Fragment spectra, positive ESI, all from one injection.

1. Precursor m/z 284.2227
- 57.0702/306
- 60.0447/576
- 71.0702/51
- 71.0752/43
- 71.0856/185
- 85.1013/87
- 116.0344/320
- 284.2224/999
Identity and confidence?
Composition C16H30NO3+; not identified further. (p = 0.99). tR 56 s. Collision energy 30.
Peaks:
  m/z 57.0702 C4H9+
  m/z 60.0447 C2H6NO+
  m/z 71.0856 C5H11+
  m/z 85.1013 C6H13+
  m/z 116.0344 C4H6NO3+
  m/z 284.2224 precursor

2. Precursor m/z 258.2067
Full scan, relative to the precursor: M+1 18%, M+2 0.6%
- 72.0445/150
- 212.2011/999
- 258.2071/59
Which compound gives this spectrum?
C14H28NO3+; most likely C14H27NO3 as [M+H]+. No structure assigned. Likely class: Carboxylic acids and derivatives. (p = 0.93). tR 56 s. Collision energy 30.
Peaks:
  m/z 72.0445 C3H6NO+
  m/z 212.2011 C13H26NO+ loss of CH2O2
  m/z 258.2071 precursor

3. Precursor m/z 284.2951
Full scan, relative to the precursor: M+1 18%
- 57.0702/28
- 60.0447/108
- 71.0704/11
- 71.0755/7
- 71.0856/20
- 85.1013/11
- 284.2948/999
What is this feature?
C18H38NO+; most likely C18H37NO as [M+H]+. No structure assigned. (p = 0.97). tR 54 s. Collision energy 30.
Peaks:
  m/z 57.0702 C4H9+
  m/z 60.0447 C2H6NO+
  m/z 71.0856 C5H11+
  m/z 85.1013 C6H13+
  m/z 284.2948 precursor
Structure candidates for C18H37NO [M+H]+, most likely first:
  N-hexadecylacetamide, CCCCCCCCCCCCCCCCNC(C)=O 0.40
  something else 0.60

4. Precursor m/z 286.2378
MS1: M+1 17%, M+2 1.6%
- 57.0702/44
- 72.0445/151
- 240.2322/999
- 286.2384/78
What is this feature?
C16H32NO3+; most likely C16H31NO3 as [M+H]+. No structure assigned. (p = 0.89). tR 55 s. Collision energy 30.
Peaks:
  m/z 57.0702 C4H9+
  m/z 72.0445 C3H6NO+
  m/z 240.2322 C15H30NO+ loss of CH2O2
  m/z 286.2384 precursor
Structure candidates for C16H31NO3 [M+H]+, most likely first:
  CCCCCCCCCCCN1CC(O)CC1C(=O)O 0.42
  5-oxo-5-(undecylamino)pentanoic acid, CCCCCCCCCCCNC(=O)CCCC(=O)O 0.05
  14-(dimethylamino)-14-oxotetradecanoic acid, CN(C)C(=O)CCCCCCCCCCCCC(=O)O 0.05
  something else 0.48

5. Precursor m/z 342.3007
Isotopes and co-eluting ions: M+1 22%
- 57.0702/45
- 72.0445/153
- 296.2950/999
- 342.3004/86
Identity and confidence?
Composition C20H40NO3+; not identified further. (p = 0.99). tR 55 s. Collision energy 30.
Peaks:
  m/z 57.0702 C4H9+
  m/z 72.0445 C3H6NO+
  m/z 296.2950 C19H38NO+ loss of CH2O2
  m/z 342.3004 precursor

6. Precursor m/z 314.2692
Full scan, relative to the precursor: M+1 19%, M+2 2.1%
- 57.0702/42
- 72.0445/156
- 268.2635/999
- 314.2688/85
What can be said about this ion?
Composition C18H36NO3+; not identified further. Likely class: Carboxylic acids and derivatives. (p = 0.99). tR 55 s. Collision energy 30.
Peaks:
  m/z 57.0702 C4H9+
  m/z 72.0445 C3H6NO+
  m/z 268.2635 C17H34NO+ loss of CH2O2
  m/z 314.2688 precursor

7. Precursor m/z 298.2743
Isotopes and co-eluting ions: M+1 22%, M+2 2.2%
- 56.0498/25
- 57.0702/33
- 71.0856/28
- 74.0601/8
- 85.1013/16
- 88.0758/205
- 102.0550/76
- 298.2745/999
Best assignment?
Composition C18H36NO2+; not identified further. (p = 1.00). tR 55 s. Collision energy 30.
Peaks:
  m/z 56.0498 C3H6N+
  m/z 57.0702 C4H9+
  m/z 71.0856 C5H11+
  m/z 74.0601 C3H8NO+
  m/z 85.1013 C6H13+
  m/z 88.0758 C4H10NO+
  m/z 102.0550 C4H8NO2+
  m/z 298.2745 precursor

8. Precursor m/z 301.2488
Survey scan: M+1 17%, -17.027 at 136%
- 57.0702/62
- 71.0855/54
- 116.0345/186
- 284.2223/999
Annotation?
Composition C16H33N2O3+; not identified further. (p = 0.99). tR 56 s. Collision energy 30.
Peaks:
  m/z 57.0702 C4H9+
  m/z 71.0855 C5H11+
  m/z 116.0345 C4H6NO3+
  m/z 284.2223 C16H30NO3+ loss of NH3

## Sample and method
Source: Arabidopsis thaliana
Instrument: Thermo Q Exactive HF hybrid Orbitrap
This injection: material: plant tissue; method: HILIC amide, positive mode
Title: Arabidopsis Nit1 knockout metabolomics
